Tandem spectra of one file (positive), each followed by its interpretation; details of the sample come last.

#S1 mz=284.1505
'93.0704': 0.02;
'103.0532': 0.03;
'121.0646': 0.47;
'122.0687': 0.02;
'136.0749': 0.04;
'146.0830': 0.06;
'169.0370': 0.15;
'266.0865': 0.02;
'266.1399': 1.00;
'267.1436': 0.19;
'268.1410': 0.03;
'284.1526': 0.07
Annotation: Likely formula C14H21NO5 ([M+H]+, ion C14H22NO5+). RT 126 s.
Peaks: 284.1526 C14H22NO5+ (precursor); 266.1399 C14H20NO4+ (H2O lost); 169.0370 C7H7NO4+•; 121.0646 C8H9O+

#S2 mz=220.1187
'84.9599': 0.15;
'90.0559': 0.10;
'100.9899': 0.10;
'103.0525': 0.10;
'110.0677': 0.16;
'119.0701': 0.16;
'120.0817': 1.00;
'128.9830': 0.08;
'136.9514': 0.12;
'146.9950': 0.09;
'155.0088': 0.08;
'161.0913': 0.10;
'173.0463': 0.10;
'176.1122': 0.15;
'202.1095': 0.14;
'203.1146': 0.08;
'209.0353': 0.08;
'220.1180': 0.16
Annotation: The ion is C9H18NO5+. RT 129 s.
Peaks: 220.1180 C9H18NO5+ (precursor); 120.0817 C8H10N+; 119.0701 C5H11O3+; 90.0559 C3H8NO2+
Ranked candidates for C9H17NO5 [M+H]+: pantothenic acid, CC(C)(CO)C(O)C(=O)NCCC(=O)O: 10%; other: 90%

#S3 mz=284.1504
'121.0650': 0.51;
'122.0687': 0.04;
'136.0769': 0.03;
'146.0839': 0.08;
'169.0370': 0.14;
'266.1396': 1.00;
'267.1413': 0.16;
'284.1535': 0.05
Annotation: Likely formula C14H21NO5 ([M+H]+, ion C14H22NO5+). RT 130 s.
Peaks: 266.1396 C14H20NO4+ (H2O lost); 169.0370 C7H7NO4+•; 121.0650 C8H9O+

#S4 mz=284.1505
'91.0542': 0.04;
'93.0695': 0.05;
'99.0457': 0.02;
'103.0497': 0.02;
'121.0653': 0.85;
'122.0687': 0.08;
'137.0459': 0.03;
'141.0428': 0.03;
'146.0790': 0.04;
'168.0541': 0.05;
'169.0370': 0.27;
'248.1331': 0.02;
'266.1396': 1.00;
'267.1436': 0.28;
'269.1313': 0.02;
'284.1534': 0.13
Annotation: Likely formula C14H21NO5 ([M+H]+, ion C14H22NO5+). RT 130 s.
Peaks: 266.1396 C14H20NO4+ (H2O lost); 169.0370 C7H7NO4+•; 121.0653 C8H9O+; 93.0695 C7H9+

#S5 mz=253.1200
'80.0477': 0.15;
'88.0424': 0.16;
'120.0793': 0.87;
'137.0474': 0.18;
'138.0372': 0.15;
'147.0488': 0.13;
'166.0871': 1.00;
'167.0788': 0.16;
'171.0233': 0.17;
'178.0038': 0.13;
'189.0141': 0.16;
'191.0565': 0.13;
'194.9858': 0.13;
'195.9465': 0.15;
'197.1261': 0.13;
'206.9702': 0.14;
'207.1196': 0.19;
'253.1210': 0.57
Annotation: No confident match or formula. RT 139 s.

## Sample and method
Source: Homo sapiens
MS platform: maXis
Extract: ethanol extraction
Recent antibiotic use: Never
Clinical group: rotavirus vaccine non-responder
Material: stool
Dataset: CMI - UVA Fecal Metabolomics 10.11.2018
MassIVE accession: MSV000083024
